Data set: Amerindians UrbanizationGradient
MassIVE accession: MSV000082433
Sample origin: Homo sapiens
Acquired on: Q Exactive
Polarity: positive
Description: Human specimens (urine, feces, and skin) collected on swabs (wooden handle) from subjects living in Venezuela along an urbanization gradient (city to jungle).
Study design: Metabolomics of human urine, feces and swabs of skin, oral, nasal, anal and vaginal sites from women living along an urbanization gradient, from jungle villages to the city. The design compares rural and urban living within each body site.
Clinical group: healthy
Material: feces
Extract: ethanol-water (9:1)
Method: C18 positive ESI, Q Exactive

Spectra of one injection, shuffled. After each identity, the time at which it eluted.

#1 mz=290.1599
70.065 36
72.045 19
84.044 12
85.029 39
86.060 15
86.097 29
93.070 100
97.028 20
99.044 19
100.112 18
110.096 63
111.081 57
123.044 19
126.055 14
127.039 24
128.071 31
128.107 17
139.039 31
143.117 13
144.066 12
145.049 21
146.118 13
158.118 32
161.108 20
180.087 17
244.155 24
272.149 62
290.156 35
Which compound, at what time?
The ion is C13H24NO6+. Confidence 0.99. RT = 0.7 min

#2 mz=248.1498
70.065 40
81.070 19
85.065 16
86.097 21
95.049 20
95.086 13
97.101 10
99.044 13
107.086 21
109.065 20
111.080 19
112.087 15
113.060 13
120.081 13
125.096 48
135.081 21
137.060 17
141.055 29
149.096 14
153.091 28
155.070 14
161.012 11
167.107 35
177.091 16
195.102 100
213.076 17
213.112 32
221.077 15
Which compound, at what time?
The ion is C11H22NO5+. Confidence 1.00. RT = 1.1 min

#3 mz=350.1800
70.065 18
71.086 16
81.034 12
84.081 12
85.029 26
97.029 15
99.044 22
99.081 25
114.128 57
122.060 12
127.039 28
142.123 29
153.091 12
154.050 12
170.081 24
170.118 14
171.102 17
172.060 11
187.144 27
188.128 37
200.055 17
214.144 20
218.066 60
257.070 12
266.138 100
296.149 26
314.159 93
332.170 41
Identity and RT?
C15H28NO8+; most likely C15H27NO8 as [M+H]+. No structure assigned. Confidence 0.94. RT = 1.5 min

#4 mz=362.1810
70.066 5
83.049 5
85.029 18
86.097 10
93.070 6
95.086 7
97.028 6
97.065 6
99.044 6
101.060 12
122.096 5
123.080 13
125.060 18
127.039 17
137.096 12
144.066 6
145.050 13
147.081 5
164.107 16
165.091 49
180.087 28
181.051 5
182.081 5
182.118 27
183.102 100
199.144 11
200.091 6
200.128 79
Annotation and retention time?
The ion is C16H28NO8+. Confidence 0.98. RT = 0.6 min

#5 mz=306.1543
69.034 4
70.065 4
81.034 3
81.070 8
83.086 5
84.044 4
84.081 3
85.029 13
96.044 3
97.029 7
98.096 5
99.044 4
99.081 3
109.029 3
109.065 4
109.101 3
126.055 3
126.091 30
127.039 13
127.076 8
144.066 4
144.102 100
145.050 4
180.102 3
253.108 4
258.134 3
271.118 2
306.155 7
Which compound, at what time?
The ion is C13H24NO7+. Confidence 0.99. RT = 1.1 min

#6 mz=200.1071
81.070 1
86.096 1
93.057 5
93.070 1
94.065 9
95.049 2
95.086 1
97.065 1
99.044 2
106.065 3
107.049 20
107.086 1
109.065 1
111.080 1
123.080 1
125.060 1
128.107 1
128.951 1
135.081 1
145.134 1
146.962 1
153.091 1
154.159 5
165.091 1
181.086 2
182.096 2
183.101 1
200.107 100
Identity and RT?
C13H14NO+; most likely C13H13NO as [M+H]+. No structure assigned. Confidence 0.96. RT = 1.2 min

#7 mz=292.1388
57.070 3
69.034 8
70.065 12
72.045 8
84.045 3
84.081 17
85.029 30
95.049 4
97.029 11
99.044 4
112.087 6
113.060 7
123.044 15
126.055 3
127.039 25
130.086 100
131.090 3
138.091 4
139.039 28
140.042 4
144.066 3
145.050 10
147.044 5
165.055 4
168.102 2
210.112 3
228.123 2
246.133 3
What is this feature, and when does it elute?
C12H22NO7+ fits the precursor and fragments; [M+H]+ of C12H21NO7. Structure not assigned. RT = 1.5 min

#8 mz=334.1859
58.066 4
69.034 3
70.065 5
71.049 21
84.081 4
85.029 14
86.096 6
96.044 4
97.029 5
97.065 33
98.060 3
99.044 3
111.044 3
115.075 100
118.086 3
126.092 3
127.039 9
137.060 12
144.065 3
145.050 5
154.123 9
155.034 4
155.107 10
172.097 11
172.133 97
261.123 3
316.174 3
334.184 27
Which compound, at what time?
Tentative composition C15H28NO7+. Confidence 0.65. RT = 0.7 min

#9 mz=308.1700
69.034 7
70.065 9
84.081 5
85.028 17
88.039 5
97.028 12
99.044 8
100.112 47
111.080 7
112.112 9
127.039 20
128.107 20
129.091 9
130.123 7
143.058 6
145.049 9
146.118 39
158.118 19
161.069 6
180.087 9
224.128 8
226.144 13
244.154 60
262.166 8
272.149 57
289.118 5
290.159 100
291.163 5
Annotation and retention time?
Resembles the [M+H]+ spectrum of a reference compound (CC(C)(C)C(N)C(=O)OCC(=O)C(O)C(O)C(O)CO, m/z 294.1547); the precursor differs by +CH2. That gives C13H25NO7 ([M+H]+). Treat the relationship as a lead only. RT = 0.6 min

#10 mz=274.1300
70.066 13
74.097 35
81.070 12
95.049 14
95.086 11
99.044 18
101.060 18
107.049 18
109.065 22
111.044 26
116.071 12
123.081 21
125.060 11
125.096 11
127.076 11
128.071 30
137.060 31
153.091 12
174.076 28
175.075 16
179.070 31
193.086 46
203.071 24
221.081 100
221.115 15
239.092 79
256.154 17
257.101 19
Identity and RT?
The ion is C12H20NO6+. Confidence 1.00. RT = 1.4 min

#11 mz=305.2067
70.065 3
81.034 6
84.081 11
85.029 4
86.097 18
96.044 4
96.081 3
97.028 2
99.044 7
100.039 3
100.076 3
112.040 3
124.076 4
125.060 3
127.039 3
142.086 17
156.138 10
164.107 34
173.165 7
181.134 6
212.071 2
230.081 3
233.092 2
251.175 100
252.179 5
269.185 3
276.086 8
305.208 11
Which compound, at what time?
C14H29N2O5+ fits the precursor and fragments; [M+H]+ of C14H28N2O5. Structure not assigned. RT = 0.6 min
